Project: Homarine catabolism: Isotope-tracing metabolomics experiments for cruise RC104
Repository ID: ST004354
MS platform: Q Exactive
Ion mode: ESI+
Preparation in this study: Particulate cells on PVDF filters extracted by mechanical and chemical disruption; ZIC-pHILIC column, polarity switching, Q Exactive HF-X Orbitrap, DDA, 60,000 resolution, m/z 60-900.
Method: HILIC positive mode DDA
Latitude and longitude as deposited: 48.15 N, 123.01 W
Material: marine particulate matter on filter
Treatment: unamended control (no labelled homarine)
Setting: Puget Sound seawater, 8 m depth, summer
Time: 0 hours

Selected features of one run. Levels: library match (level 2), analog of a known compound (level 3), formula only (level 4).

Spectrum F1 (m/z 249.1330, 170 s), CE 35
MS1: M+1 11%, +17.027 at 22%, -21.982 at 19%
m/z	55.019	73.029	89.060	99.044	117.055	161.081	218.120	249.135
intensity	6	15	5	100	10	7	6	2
assignment	C3H3O+ loss of C8H18O5	C3H5O2+ loss of C8H16O4	C4H9O2+ loss of C7H12O4	C5H7O2+ loss of C6H14O4	C5H9O3+ loss of C6H12O3	C7H13O4+ loss of C4H8O2	-	precursor
Annotation?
Ion formula C11H21O6+; adduct and structure open.

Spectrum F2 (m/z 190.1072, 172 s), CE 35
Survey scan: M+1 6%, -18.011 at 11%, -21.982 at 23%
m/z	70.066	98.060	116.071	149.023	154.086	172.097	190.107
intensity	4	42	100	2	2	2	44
assignment	-	C5H8NO+ loss of C3H8O3	C5H10NO2+ loss of C3H6O2	-	-	-	precursor
Which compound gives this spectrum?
Ion formula C8H16NO4+; adduct and structure open. Class: Carboxylic acids and derivatives.

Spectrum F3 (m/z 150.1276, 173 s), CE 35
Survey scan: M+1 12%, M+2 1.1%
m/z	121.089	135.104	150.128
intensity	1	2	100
assignment	C8H11N+•	C9H13N+•	precursor
What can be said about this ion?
Ion formula C10H16N+; adduct and structure open.

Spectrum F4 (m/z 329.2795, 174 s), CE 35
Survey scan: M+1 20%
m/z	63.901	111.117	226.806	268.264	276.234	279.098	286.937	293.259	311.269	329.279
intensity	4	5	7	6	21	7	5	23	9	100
assignment	-	C8H15+	-	C17H34NO+ loss of CH3NO2	C18H30NO+ loss of 2 H2O + NH3	-	-	C18H33N2O+ loss of 2 H2O	-	precursor
What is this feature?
Ion formula C18H37N2O3+; adduct and structure open.

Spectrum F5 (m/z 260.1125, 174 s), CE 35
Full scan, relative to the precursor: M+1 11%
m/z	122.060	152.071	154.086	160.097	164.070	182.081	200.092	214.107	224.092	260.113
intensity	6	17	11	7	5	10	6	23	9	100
assignment	C7H8NO+ loss of C4H10O5	C8H10NO2+ loss of C3H8O4	C8H12NO2+ loss of C3H6O4	C7H14NO3+ loss of C4H4O3	C9H10NO2+ loss of C2H8O4	C9H12NO3+ loss of C2H6O3	C9H14NO4+ loss of C2H4O2	C10H16NO4+ loss of CH2O2	C11H14NO4+ loss of 2 H2O	precursor
Identity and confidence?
Likely formula C11H17NO6 ([M+H]+, ion C11H18NO6+). Class: Carboxylic acids and derivatives.

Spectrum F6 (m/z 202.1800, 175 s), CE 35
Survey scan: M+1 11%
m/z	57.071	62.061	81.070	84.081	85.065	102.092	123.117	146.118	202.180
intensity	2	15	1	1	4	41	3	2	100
assignment	-	C2H8NO+ loss of C9H16O	C6H9+ loss of C5H15NO2	C5H10N+ tetrahydropyridinium (piperidine type)	C5H9O+ loss of C6H15NO	C5H12NO+ loss of C6H12O	C9H15+ loss of C2H9NO2	C7H16NO2+ loss of C4H8	precursor
Annotation?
4-Hydroxy-1-(2-hydroxyethyl)-2,2,6,6-tetramethylpiperidine, C11H23NO2, [M+H]+, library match (level 2). SMILES CC1(C)CC(O)CC(C)(C)N1CCO

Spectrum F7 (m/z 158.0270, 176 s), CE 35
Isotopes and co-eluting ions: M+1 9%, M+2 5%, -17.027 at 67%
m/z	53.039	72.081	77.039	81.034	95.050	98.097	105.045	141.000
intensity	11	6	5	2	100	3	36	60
assignment	C4H5+ loss of C2H3NO2S	-	C6H5+ phenyl	C5H5O+ loss of CH3NOS	C6H7O+ loss of HNOS	-	-	C6H5O2S+ loss of NH3
Annotation?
Benzenesulfonamide, C6H7NO2S, [M+H]+, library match (level 2). SMILES N=S(=O)(O)c1ccccc1

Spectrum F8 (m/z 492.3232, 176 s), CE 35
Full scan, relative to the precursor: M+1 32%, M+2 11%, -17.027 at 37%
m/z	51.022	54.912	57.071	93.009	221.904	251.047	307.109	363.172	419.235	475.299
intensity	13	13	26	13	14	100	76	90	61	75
assignment	-	-	C4H9+	-	-	C12H12O4P+	C16H20O4P+ loss of C12H27N	-	C24H36O4P+ loss of C4H11N	C28H44O4P+ loss of NH3
Which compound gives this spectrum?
Likely formula C28H43O4P ([M+NH4]+, ion C28H47NO4P+). Class: Organic phosphoric acids and derivatives.
Possible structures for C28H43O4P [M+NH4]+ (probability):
- bis(2,4-ditert-butylphenyl) hydrogen phosphate, CC(C)(C)c1ccc(OP(=O)(O)Oc2ccc(C(C)(C)C)cc2C(C)(C)C)c(C(C)(C)C)c1: 0.53
- bis(2,6-ditert-butylphenyl) hydrogen phosphate, CC(C)(C)c1cccc(C(C)(C)C)c1OP(=O)(O)Oc1c(C(C)(C)C)cccc1C(C)(C)C: 0.04
- bis(3,5-ditert-butylphenyl) hydrogen phosphate, CC(C)(C)c1cc(OP(=O)(O)Oc2cc(C(C)(C)C)cc(C(C)(C)C)c2)cc(C(C)(C)C)c1: 0.03
- something else: 0.40

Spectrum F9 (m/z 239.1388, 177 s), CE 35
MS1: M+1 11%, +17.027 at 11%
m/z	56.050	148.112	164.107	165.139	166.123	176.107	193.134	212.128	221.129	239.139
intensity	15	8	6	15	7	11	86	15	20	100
assignment	C3H6N+ loss of C9H13NO3	C10H14N+ loss of C2H5NO3	C10H14NO+ loss of C2H5NO2	C10H17N2+ loss of C2H2O3	C10H16NO+ loss of C2H3NO2	C11H14NO+ loss of CH5NO2	C11H17N2O+ loss of CH2O2	C11H18NO3+ loss of HCN	C12H17N2O2+ loss of H2O	precursor
Annotation?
Ion formula C12H19N2O3+; adduct and structure open. Class: Carboxylic acids and derivatives.
Possible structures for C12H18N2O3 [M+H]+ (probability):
- O=C(O)C1C2CNCC(C2)C2CCCC(=O)N21: 0.04
- 2-amino-6-(2-formyl-5-methylpyrrol-1-yl)hexanoic acid, Cc1ccc(C=O)n1CCCCC(N)C(=O)O (in silico): 0.04
- O=C(O)C1CC2(CN1)CC1(CCCC1)NC2=O: 0.03
- something else: 0.89

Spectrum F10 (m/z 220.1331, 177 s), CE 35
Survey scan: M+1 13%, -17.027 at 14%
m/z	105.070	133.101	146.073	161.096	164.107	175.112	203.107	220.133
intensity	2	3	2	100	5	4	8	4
assignment	-	-	-	C11H13O+ loss of C2H5NO	C10H14NO+ loss of C3H4O	C12H15O+ loss of CH3NO	C13H15O2+ loss of NH3	precursor
What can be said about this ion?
Ion formula C13H18NO2+; adduct and structure open.

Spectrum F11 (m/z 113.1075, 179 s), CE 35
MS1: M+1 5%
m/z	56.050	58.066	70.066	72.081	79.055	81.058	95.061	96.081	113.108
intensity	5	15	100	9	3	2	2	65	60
assignment	C3H6N+ loss of C3H7N	C3H8N+ loss of C3H5N	C4H8N+ loss of C2H5N	C4H10N+ loss of C2H3N	-	-	-	C6H10N+ loss of NH3	precursor
What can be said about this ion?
Likely formula C6H12N2 ([M+H]+, ion C6H13N2+).

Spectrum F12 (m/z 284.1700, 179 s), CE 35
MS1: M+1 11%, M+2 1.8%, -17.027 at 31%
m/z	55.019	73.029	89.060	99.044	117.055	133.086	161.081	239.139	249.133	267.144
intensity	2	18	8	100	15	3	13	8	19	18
assignment	-	C3H5O2+	C4H9O2+ loss of C7H17NO5	C5H7O2+ loss of C6H19NO5	C5H9O3+ loss of C6H17NO4	-	-	-	C11H21O6+ loss of H2O + NH3	C11H23O7+ loss of NH3
Annotation?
Likely formula C11H22O7 ([M+NH4]+, ion C11H26NO7+).
Possible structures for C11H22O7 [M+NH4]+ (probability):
- O=C(O)CCOCCOCCOCCOCCO (in silico): 0.10
- O=C(CCOCCOCCOCCO)OCCO (in silico): 0.05
- something else: 0.85

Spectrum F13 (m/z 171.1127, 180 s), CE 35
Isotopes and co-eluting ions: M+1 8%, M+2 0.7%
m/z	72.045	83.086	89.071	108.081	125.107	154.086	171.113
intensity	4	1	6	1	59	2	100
assignment	C3H6NO+ loss of C5H9NO	-	C3H9N2O+ loss of C5H6O	-	C7H13N2+ loss of CH2O2	-	precursor
Which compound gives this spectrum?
Likely formula C8H14N2O2 ([M+H]+, ion C8H15N2O2+). Class: Carboxylic acids and derivatives.

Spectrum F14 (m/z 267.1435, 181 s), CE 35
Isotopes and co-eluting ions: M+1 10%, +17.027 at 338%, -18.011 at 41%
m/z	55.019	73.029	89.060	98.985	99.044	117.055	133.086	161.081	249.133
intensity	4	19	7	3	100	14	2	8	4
assignment	C3H3O+	C3H5O2+ loss of C8H18O5	C4H9O2+ loss of C7H14O5	-	C5H7O2+ loss of C6H16O5	C5H9O3+ loss of C6H14O4	-	C7H13O4+ loss of C4H10O3	-
Which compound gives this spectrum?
Ion formula C11H23O7+; adduct and structure open.

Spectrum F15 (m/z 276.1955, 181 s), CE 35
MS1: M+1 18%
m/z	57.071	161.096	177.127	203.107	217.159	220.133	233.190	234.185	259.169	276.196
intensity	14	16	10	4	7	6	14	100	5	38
assignment	C4H9+	C11H13O+ loss of C6H13NO	C12H17O+ loss of C5H9NO	C13H15O2+ loss of C4H11N	C15H21O+ loss of C2H5NO	C13H18NO2+ loss of C4H8	C16H25O+ loss of HNCO	C15H24NO+ loss of C2H2O	C17H23O2+ loss of NH3	precursor
What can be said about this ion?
Ion formula C17H26NO2+; adduct and structure open.
Possible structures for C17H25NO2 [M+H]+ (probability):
- CC(C)(C)c1cc(C2CC(=O)N2)cc(C(C)(C)C)c1O (in silico): 0.10
- 3-(3,5-ditert-butyl-2-hydroxyphenyl)prop-2-enamide, CC(C)(C)c1cc(C=CC(N)=O)c(O)c(C(C)(C)C)c1: 0.03
- something else: 0.87

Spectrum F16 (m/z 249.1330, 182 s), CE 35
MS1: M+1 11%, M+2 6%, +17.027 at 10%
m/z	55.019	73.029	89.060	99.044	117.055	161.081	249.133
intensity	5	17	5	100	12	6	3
assignment	C3H3O+ loss of C8H18O5	C3H5O2+ loss of C8H16O4	C4H9O2+ loss of C7H12O4	C5H7O2+ loss of C6H14O4	C5H9O3+ loss of C6H12O3	C7H13O4+ loss of C4H8O2	precursor
Identity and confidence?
Ion formula C11H21O6+; adduct and structure open. Possibly an in-source product of F12.

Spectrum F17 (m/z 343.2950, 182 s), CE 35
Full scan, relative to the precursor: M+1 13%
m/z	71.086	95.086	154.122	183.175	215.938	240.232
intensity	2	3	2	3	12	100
assignment	-	-	-	-	-	C15H30NO+ loss of C4H9NO2
What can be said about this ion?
Ion formula C19H39N2O3+; adduct and structure open. Class: Carboxylic acids and derivatives.

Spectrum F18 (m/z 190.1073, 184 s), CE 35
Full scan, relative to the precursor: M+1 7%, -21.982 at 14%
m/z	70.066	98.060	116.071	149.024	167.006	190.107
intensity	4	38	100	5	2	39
assignment	-	C5H8NO+ loss of C3H8O3	C5H10NO2+ loss of C3H6O2	-	-	precursor
What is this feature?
Ion formula C8H16NO4+; adduct and structure open. Class: Carboxylic acids and derivatives.

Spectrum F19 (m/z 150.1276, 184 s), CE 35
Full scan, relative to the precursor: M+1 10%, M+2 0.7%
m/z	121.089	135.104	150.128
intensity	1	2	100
assignment	C8H11N+•	C9H13N+•	precursor
Best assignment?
Ion formula C10H16N+; adduct and structure open.

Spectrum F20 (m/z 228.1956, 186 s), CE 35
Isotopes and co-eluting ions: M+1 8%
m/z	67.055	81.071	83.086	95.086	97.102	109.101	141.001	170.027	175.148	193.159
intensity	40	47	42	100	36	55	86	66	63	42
assignment	C5H7+ loss of C8H19NO2	C6H9+ loss of C7H17NO2	C6H11+ loss of C7H15NO2	C7H11+ loss of C6H15NO2	C7H13+ loss of C6H13NO2	C8H13+ loss of C5H13NO2	-	-	C13H19+ loss of 2 H2O + NH3	C13H21O+ loss of H2O + NH3
What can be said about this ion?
Ion formula C13H26NO2+; adduct and structure open.

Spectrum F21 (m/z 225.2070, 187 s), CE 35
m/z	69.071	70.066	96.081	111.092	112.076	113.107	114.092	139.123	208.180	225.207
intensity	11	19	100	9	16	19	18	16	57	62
assignment	C5H9+ loss of C7H16N4	C4H8N+ loss of C8H17N3	C6H10N+ loss of C6H15N3	C6H11N2+ loss of C6H14N2	-	C6H13N2+ loss of C6H12N2	-	C8H15N2+ loss of C4H10N2	C12H22N3+ loss of NH3	precursor
Which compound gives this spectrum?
Ion formula C12H25N4+; adduct and structure open.

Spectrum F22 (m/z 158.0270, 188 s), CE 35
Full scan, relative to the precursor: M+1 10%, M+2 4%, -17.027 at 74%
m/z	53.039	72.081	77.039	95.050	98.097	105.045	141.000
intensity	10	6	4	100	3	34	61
assignment	C4H5+ loss of C2H3NO2S	-	C6H5+ phenyl	C6H7O+ loss of HNOS	-	-	C6H5O2S+ loss of NH3
Which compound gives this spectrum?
[M+H]+ of Benzenesulfonamide (C6H7NO2S); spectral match. N=S(=O)(O)c1ccccc1

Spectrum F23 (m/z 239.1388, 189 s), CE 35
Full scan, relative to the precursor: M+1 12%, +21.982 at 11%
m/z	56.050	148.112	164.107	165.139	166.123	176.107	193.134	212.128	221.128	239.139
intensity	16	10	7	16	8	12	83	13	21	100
assignment	C3H6N+ loss of C9H13NO3	C10H14N+ loss of C2H5NO3	C10H14NO+ loss of C2H5NO2	C10H17N2+ loss of C2H2O3	C10H16NO+ loss of C2H3NO2	C11H14NO+ loss of CH5NO2	C11H17N2O+ loss of CH2O2	C11H18NO3+ loss of HCN	C12H17N2O2+ loss of H2O	precursor
Which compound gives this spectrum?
Ion formula C12H19N2O3+; adduct and structure open. Class: Carboxylic acids and derivatives.
Possible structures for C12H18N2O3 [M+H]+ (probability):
- O=C(O)C1C2CNCC(C2)C2CCCC(=O)N21: 0.04
- 2-amino-6-(2-formyl-5-methylpyrrol-1-yl)hexanoic acid, Cc1ccc(C=O)n1CCCCC(N)C(=O)O (in silico): 0.04
- O=C(O)C1CC2(CN1)CC1(CCCC1)NC2=O: 0.03
- something else: 0.89

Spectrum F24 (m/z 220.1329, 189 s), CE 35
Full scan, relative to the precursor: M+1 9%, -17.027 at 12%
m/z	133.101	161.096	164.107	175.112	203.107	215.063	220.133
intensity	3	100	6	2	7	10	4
assignment	-	C11H13O+ loss of C2H5NO	C10H14NO+ loss of C3H4O	-	C13H15O2+ loss of NH3	-	precursor
Identity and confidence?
Ion formula C13H18NO2+; adduct and structure open.

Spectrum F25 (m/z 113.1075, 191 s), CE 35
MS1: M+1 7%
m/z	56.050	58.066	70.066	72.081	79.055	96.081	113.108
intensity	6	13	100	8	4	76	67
assignment	C3H6N+ loss of C3H7N	C3H8N+ loss of C3H5N	C4H8N+ loss of C2H5N	C4H10N+ loss of C2H3N	-	C6H10N+ loss of NH3	precursor
Which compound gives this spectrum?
Ion formula C6H13N2+; adduct and structure open.

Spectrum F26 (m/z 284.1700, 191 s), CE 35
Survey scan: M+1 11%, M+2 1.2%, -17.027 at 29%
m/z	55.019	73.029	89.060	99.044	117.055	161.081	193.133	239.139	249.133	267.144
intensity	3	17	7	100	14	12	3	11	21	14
assignment	-	C3H5O2+	C4H9O2+ loss of C7H17NO5	C5H7O2+ loss of C6H19NO5	C5H9O3+ loss of C6H17NO4	-	-	-	C11H21O6+ loss of H2O + NH3	C11H23O7+ loss of NH3
What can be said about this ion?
Ion formula C11H26NO7+; adduct and structure open.

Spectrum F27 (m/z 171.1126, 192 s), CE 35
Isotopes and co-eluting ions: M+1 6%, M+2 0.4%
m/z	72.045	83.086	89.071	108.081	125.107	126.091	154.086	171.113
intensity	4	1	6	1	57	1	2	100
assignment	C3H6NO+ loss of C5H9NO	-	C3H9N2O+ loss of C5H6O	-	C7H13N2+ loss of CH2O2	-	-	precursor
Best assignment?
Likely formula C8H14N2O2 ([M+H]+, ion C8H15N2O2+). Class: Carboxylic acids and derivatives.

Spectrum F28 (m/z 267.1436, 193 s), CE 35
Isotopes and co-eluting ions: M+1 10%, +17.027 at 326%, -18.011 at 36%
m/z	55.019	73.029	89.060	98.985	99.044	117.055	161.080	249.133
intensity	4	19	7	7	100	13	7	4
assignment	-	C3H5O2+ loss of C8H18O5	C4H9O2+ loss of C7H14O5	-	C5H7O2+ loss of C6H16O5	C5H9O3+ loss of C6H14O4	C7H13O4+ loss of C4H10O3	-
Identity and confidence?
Likely formula C11H22O7 ([M+H]+, ion C11H23O7+).
Possible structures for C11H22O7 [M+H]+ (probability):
- O=C(O)CCOCCOCCOCCOCCO (in silico): 0.04
- O=C(CCO)OCCOCCOCCOCCO (in silico): 0.03
- O=C(CCOCCO)OCCOCCOCCO (in silico): 0.03
- something else: 0.90

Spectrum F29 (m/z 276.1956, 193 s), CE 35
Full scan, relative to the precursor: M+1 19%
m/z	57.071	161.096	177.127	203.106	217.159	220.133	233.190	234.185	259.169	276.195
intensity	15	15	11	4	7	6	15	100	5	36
assignment	C4H9+	C11H13O+ loss of C6H13NO	C12H17O+ loss of C5H9NO	C13H15O2+ loss of C4H11N	C15H21O+ loss of C2H5NO	C13H18NO2+ loss of C4H8	C16H25O+ loss of HNCO	C15H24NO+ loss of C2H2O	C17H23O2+ loss of NH3	precursor
Best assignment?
Ion formula C17H26NO2+; adduct and structure open.
Possible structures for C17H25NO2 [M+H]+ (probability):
- CC(C)(C)c1cc(C2CC(=O)N2)cc(C(C)(C)C)c1O (in silico): 0.10
- 3-(3,5-ditert-butyl-2-hydroxyphenyl)prop-2-enamide, CC(C)(C)c1cc(C=CC(N)=O)c(O)c(C(C)(C)C)c1: 0.03
- something else: 0.87

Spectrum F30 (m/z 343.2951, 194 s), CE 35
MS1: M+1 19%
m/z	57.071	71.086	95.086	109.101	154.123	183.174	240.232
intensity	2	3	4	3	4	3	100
assignment	C4H9+	C5H11+	C7H11+	C8H13+	-	-	C15H30NO+ loss of C4H9NO2
What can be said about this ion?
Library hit: Lauramidopropyl betaine; C19H39N2O3; [M]+; CCCCCCCCCCCC(=O)NCCC[N+](C)(C)CC(=O)O. Chain, branch and double-bond positions are not determined. Compound class: Carboxylic acids and derivatives.

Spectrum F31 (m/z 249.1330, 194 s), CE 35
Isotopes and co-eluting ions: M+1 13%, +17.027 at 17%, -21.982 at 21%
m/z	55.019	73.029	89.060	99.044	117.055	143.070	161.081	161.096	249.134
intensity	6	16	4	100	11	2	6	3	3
assignment	C3H3O+ loss of C8H18O5	C3H5O2+ loss of C8H16O4	-	C5H7O2+ loss of C6H14O4	C5H9O3+ loss of C6H12O3	-	C7H13O4+ loss of C4H8O2	-	precursor
What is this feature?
Ion formula C11H21O6+; adduct and structure open.

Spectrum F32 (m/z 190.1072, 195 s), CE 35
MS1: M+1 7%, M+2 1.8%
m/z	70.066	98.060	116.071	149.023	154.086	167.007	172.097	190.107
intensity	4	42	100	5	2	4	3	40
assignment	-	C5H8NO+ loss of C3H8O3	C5H10NO2+ loss of C3H6O2	-	-	-	-	precursor
Annotation?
Ion formula C8H16NO4+; adduct and structure open. Class: Carboxylic acids and derivatives.

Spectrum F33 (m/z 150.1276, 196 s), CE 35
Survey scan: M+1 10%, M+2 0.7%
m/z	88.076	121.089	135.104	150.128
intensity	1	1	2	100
assignment	-	C8H11N+•	C9H13N+•	precursor
What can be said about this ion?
Ion formula C10H16N+; adduct and structure open.

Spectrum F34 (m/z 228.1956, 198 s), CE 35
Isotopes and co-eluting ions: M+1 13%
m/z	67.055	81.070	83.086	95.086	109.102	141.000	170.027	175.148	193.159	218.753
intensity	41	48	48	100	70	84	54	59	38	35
assignment	C5H7+ loss of C8H19NO2	C6H9+ loss of C7H17NO2	C6H11+ loss of C7H15NO2	C7H11+ loss of C6H15NO2	C8H13+ loss of C5H13NO2	-	-	C13H19+ loss of 2 H2O + NH3	C13H21O+ loss of H2O + NH3	-
Identity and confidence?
Ion formula C13H26NO2+; adduct and structure open.

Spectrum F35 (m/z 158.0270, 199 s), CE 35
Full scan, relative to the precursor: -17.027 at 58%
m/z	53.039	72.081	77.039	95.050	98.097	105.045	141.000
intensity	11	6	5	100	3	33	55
assignment	C4H5+ loss of C2H3NO2S	-	C6H5+ phenyl	C6H7O+ loss of HNOS	-	-	C6H5O2S+ loss of NH3
What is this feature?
[M+H]+ of Benzenesulfonamide (C6H7NO2S); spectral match. N=S(=O)(O)c1ccccc1

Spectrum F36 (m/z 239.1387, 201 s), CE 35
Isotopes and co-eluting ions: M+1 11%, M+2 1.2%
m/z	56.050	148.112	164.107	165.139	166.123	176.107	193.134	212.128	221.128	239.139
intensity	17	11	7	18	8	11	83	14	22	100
assignment	C3H6N+ loss of C9H13NO3	C10H14N+ loss of C2H5NO3	C10H14NO+ loss of C2H5NO2	C10H17N2+ loss of C2H2O3	C10H16NO+ loss of C2H3NO2	C11H14NO+ loss of CH5NO2	C11H17N2O+ loss of CH2O2	C11H18NO3+ loss of HCN	C12H17N2O2+ loss of H2O	precursor
Identity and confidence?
Ion formula C12H19N2O3+; adduct and structure open. Class: Carboxylic acids and derivatives.

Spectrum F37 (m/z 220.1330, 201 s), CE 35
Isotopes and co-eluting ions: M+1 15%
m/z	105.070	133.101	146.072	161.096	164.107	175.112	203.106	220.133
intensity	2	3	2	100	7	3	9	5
assignment	-	-	-	C11H13O+ loss of C2H5NO	C10H14NO+ loss of C3H4O	-	C13H15O2+ loss of NH3	precursor
Best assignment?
Ion formula C13H18NO2+; adduct and structure open.

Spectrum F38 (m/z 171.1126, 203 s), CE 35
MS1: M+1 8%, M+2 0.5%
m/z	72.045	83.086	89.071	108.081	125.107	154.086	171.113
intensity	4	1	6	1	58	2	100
assignment	C3H6NO+ loss of C5H9NO	-	C3H9N2O+ loss of C5H6O	-	C7H13N2+ loss of CH2O2	-	precursor
Which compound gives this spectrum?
Likely formula C8H14N2O2 ([M+H]+, ion C8H15N2O2+). Class: Carboxylic acids and derivatives.
